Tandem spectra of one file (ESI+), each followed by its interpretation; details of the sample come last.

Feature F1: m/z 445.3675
427.3585 16 C29H47O2+ (loss of H2O)
410.3509 12
409.3465 100 C29H45O+ (loss of 2 H2O)
237.1851 21 C15H25O2+
219.1743 44 C15H23O+
203.1794 35 C15H23+
201.1637 42 C15H21+
187.1479 14 C14H19+
181.1585 28
163.1482 29 C12H19+
161.1327 13 C12H17+
159.1170 20 C12H15+
147.1170 18 C11H15+
145.1012 17 C11H13+
135.1169 28 C10H15+
133.1011 26 C10H13+
121.1014 35 C9H13+
119.0857 27 C9H11+
109.1015 25 C8H13+
107.0859 52 C8H11+
105.0703 22 C8H9+
95.0861 45 C7H11+
93.0704 33 C7H9+
81.0705 24 C6H9+
79.0548 13 C6H7+
69.0707 24 C5H9+
67.0550 12 C5H7+
55.0550 13 C4H7+
Annotation: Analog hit: Allobetulin | CC1(C)CCC23CCC4(C)C(CCC5C6(C)CCC(O)C(C)(C)C6CCC54C)C2C1OC3 | [M+H]+ | delta +1.9793 | +O -CH2. 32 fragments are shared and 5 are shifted. So [M+H]+ of C29H48O3. The formula is firmer than the structure. Collision energy 27.5.

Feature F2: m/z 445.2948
445.2945 91 C27H41O5+ (precursor)
389.2684 18 C24H37O4+ (loss of C3H4O)
371.2580 21 C24H35O3+ (loss of C3H6O2)
353.2471 20 C24H33O2+ (loss of C3H8O3)
263.1278 19 C15H19O4+ (loss of C12H22O)
235.1323 17 C14H19O3+
209.0808 100 C11H13O4+
157.1012 13 C12H13+
145.1012 26 C11H13+
143.0855 20 C11H11+
137.0961 19 C9H13O+
133.1012 22 C10H13+
131.0856 46 C10H11+
129.0700 21 C10H9+
121.1014 21 C9H13+
119.0857 44 C9H11+
117.0701 27 C9H9+
109.1016 15 C8H13+
107.0859 27 C8H11+
105.0703 62 C8H9+
95.0860 37 C7H11+
93.0704 49 C7H9+
91.0547 61 C7H7+
81.0705 54 C6H9+
79.0549 44 C6H7+
69.0707 19 C5H9+
67.0550 53 C5H7+
55.0551 22 C4H7+
Annotation: Composition C27H41O5+; not identified further. Collision energy 27.5.

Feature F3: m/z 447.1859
447.1822 6 C20H31O11+ (precursor)
213.1121 37 C11H17O4+
196.1054 4
195.1016 100 C11H15O3+
193.0859 12 C11H13O3+
181.0836 5
180.0781 89 C10H12O3+•
179.0699 3
167.0703 86 C9H11O3+
165.0548 8 C9H9O3+
164.0788 4
163.0754 87 C10H11O2+
161.0598 4
154.0621 4
148.0521 5
135.0805 28 C9H11O+
133.0647 8 C9H9O+
131.0494 7 C9H7O+
123.0441 5 C7H7O2+
120.0573 6
115.0547 4 C9H7+
107.0495 88 C7H7O+
105.0703 8 C8H9+
103.0546 13 C8H7+
97.0288 4 C5H5O2+
91.0541 5 C7H7+
81.0339 4 C5H5O+
79.0549 8 C6H7+
Annotation: C20H31O11+; most likely C20H30O11 as [M+H]+. No structure assigned. Collision energy 27.5.

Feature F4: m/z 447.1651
286.1152 7
285.1121 100 C17H17O4+ (loss of C6H10O5)
267.1017 24 C17H15O3+ (loss of C6H12O6)
253.0858 5 C16H13O3+ (loss of C7H14O6)
252.0779 4
239.1068 8 C16H15O2+
235.0754 18 C16H11O2+
225.0905 6 C15H13O2+
224.0832 7
207.0806 8 C15H11O+
179.0855 7 C14H11+
161.0598 59 C10H9O2+
151.0392 13 C8H7O3+
145.0496 7 C6H9O4+
137.0598 25 C8H9O2+
133.0649 8 C9H9O+
127.0393 8 C6H7O3+
119.0857 5 C9H11+
115.0546 18 C9H7+
105.0703 14 C8H9+
97.0290 16 C5H5O2+
85.0291 39 C4H5O2+
81.0342 7 C5H5O+
79.0550 6 C6H7+
69.0343 17 C4H5O+
61.0293 6 C2H5O2+
57.0344 4 C3H5O+
55.0187 5 C3H3O+
Annotation: Composition C23H27O9+; not identified further. Collision energy 27.5.

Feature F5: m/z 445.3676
427.3571 16 C29H47O2+ (loss of H2O)
410.3481 9
409.3463 100 C29H45O+ (loss of 2 H2O)
391.3357 12
237.1849 19 C15H25O2+
227.1788 9
219.1743 39 C15H23O+
203.1794 30 C15H23+
201.1637 32 C15H21+
187.1483 14 C14H19+
181.1587 23
163.1481 26 C12H19+
161.1322 11 C12H17+
159.1168 19 C12H15+
147.1167 13 C11H15+
145.1013 13 C11H13+
135.1168 21 C10H15+
133.1013 16 C10H13+
121.1014 28 C9H13+
119.0857 23 C9H11+
109.1015 22 C8H13+
107.0859 43 C8H11+
105.0702 15 C8H9+
97.1018 9 C7H13+
95.0860 35 C7H11+
93.0705 24 C7H9+
81.0705 19 C6H9+
69.0705 10 C5H9+
Annotation: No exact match. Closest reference: Allobetulin, CC1(C)CCC23CCC4(C)C(CCC5C6(C)CCC(O)C(C)(C)C6CCC54C)C2C1OC3 ([M+H]+ 443.3884), shifted by +1.9793 (+O -CH2). 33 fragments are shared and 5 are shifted. Formula C29H48O3, [M+H]+. The scaffold is a hypothesis. Collision energy 27.5.

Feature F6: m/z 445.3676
445.3676 66 C29H49O3+ (precursor)
427.3569 33 C29H47O2+ (loss of H2O)
343.3364 20 C25H43+ (loss of C4H6O3)
161.1327 24 C12H17+
159.1172 32 C12H15+
147.1168 40 C11H15+
145.1012 46 C11H13+
135.1170 28 C10H15+
133.1012 45 C10H13+
131.0857 38 C10H11+
123.1170 26 C9H15+
121.1014 45 C9H13+
119.0858 45 C9H11+
109.1015 52 C8H13+
107.0859 72 C8H11+
105.0703 61 C8H9+
95.0861 100 C7H11+
93.0704 55 C7H9+
91.0547 32 C7H7+
85.1018 21 C6H13+
83.0862 30 C6H11+
81.0706 75 C6H9+
79.0549 29 C6H7+
71.0863 33 C5H11+
69.0707 71 C5H9+
67.0550 30 C5H7+
57.0708 31 C4H9+
55.0551 33 C4H7+
Annotation: Composition C29H49O3+; not identified further. Collision energy 27.5.

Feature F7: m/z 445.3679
427.3603 5
235.1329 5
231.1380 4
209.0811 7
205.1223 9
203.1077 5
191.1066 5
177.0909 5
166.0947 5
165.0912 100 C10H13O2+
163.1119 7
149.0962 9 C10H13O+
137.0961 16 C9H13O+
121.1016 4 C9H13+
119.0861 5 C9H11+
111.1172 3
109.1016 9 C8H13+
107.0860 5 C8H11+
105.0702 4 C8H9+
97.1018 6 C7H13+
95.0861 9 C7H11+
93.0705 6 C7H9+
83.0862 11 C6H11+
81.0706 11 C6H9+
69.0707 20 C5H9+
67.0549 8 C5H7+
57.0708 5 C4H9+
55.0552 10 C4H7+
Annotation: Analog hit: alpha-TOCHOPHERYL ACETATE | CC(=O)Oc1c(C)c(C)c2c(c1C)CCC(C)(CCCC(C)CCCC(C)CCCC(C)C)O2 | [M+H]+ | delta -28.0313 | -C2H4. 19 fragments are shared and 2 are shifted. Formula C29H48O3, [M+H]+. The formula is firmer than the structure. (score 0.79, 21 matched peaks). Collision energy 27.5.

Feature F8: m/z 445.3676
445.3663 7 C29H49O3+ (precursor)
427.3584 4
209.0809 4
205.1221 8
203.1067 5
191.1064 7
177.0913 6
165.0911 100 C10H13O2+
163.1118 10
149.0960 9 C10H13O+
137.0961 13 C9H13O+
135.0805 4 C9H11O+
131.0855 4
121.1013 4 C9H13+
119.0860 4 C9H11+
109.1015 7 C8H13+
107.0859 6 C8H11+
105.0700 4 C8H9+
97.1017 6 C7H13+
95.0861 8 C7H11+
93.0702 5 C7H9+
91.0547 3 C7H7+
83.0861 9 C6H11+
81.0705 10 C6H9+
69.0707 19 C5H9+
67.0550 6 C5H7+
57.0708 6 C4H9+
55.0551 11 C4H7+
Annotation: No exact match. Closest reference: alpha-TOCHOPHERYL ACETATE, CC(=O)Oc1c(C)c(C)c2c(c1C)CCC(C)(CCCC(C)CCCC(C)CCCC(C)C)O2 ([M+H]+ 473.3989), shifted by -28.0313 (-C2H4). 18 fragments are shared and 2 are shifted. Likely C29H48O3, observed as [M+H]+. The formula is firmer than the structure. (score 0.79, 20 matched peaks). Collision energy 27.5.

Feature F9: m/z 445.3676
445.3677 100 C29H49O3+ (precursor)
305.2477 36 C20H33O2+ (loss of C9H16O)
209.0810 26
203.1796 28 C15H23+
191.0703 18 C11H11O3+
165.0913 16 C10H13O2+
163.0754 10 C10H11O2+
161.1328 8 C12H17+
149.1325 8 C11H17+
147.1168 14 C11H15+
135.1169 12 C10H15+
133.1013 17 C10H13+
123.1172 9 C9H15+
121.1015 18 C9H13+
121.0650 7 C8H9O+
119.0858 19 C9H11+
111.0807 6 C7H11O+
109.1016 27 C8H13+
107.0860 20 C8H11+
105.0704 11 C8H9+
95.0861 46 C7H11+
93.0704 11 C7H9+
81.0706 25 C6H9+
79.0550 7 C6H7+
69.0708 16 C5H9+
69.0077 9
67.0551 12 C5H7+
55.0551 7 C4H7+
Annotation: Best ion formula, uncertain: C29H49O3+. Collision energy 27.5.

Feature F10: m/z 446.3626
429.3349 33
411.3263 100 C28H43O2+ (loss of H2O + NH3)
393.3158 51 C28H41O+ (loss of 2 H2O + NH3)
384.3820 32
211.0963 26
187.1478 37 C14H19+
177.1277 27 C12H17O+
173.1333 39 C13H17+
161.1322 40 C12H17+
159.1174 58 C12H15+
147.1167 65 C11H15+
145.1014 49 C11H13+
135.1169 46 C10H15+
133.1015 71 C10H13+
131.0853 37 C10H11+
121.1016 46 C9H13+
119.0859 42 C9H11+
109.1015 58 C8H13+
107.0860 57 C8H11+
105.0702 57 C8H9+
95.0860 60 C7H11+
93.0701 39 C7H9+
91.0547 26 C7H7+
83.0862 33 C6H11+
81.0706 62 C6H9+
69.0706 31 C5H9+
67.0549 27 C5H7+
55.0550 26 C4H7+
Annotation: Composition C28H48NO3+; not identified further. Collision energy 27.5.

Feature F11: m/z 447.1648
286.1154 6
285.1120 100 C17H17O4+ (loss of C6H10O5)
267.1016 24 C17H15O3+ (loss of C6H12O6)
253.0857 5 C16H13O3+ (loss of C7H14O6)
252.0783 4
239.1066 8 C16H15O2+
235.0753 19 C16H11O2+
225.0908 6 C15H13O2+
224.0834 7
207.0806 9 C15H11O+
196.0886 4
179.0856 8 C14H11+
161.0598 60 C10H9O2+
151.0391 12 C8H7O3+
145.0496 6 C6H9O4+
137.0598 28 C8H9O2+
133.0649 9 C9H9O+
127.0392 7 C6H7O3+
115.0546 18 C9H7+
109.0288 4 C6H5O2+
105.0703 15 C8H9+
97.0290 14 C5H5O2+
85.0291 40 C4H5O2+
81.0342 8 C5H5O+
79.0549 6 C6H7+
69.0343 17 C4H5O+
61.0293 6 C2H5O2+
55.0187 6 C3H3O+
Annotation: Composition C23H27O9+; not identified further. Collision energy 27.5.

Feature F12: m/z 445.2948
445.2941 70 C27H41O5+ (precursor)
389.2687 16 C24H37O4+ (loss of C3H4O)
371.2578 14 C24H35O3+ (loss of C3H6O2)
353.2473 18 C24H33O2+ (loss of C3H8O3)
263.1279 18 C15H19O4+ (loss of C12H22O)
235.1326 16 C14H19O3+
209.0809 100 C11H13O4+
181.0858 16 C10H13O3+
159.1171 14 C12H15+
145.1013 22 C11H13+
143.0857 16 C11H11+
137.0961 22 C9H13O+
133.1014 18 C10H13+
131.0857 39 C10H11+
129.0700 19 C10H9+
121.1014 21 C9H13+
119.0858 35 C9H11+
117.0702 26 C9H9+
107.0859 22 C8H11+
105.0703 50 C8H9+
95.0860 32 C7H11+
93.0704 40 C7H9+
91.0547 56 C7H7+
81.0706 45 C6H9+
79.0549 39 C6H7+
69.0707 17 C5H9+
67.0550 48 C5H7+
55.0551 17 C4H7+
Annotation: Composition C27H41O5+; not identified further. Collision energy 27.5.

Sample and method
Study organism: Callistemon rigidus
MS platform: Q Exactive
Dataset: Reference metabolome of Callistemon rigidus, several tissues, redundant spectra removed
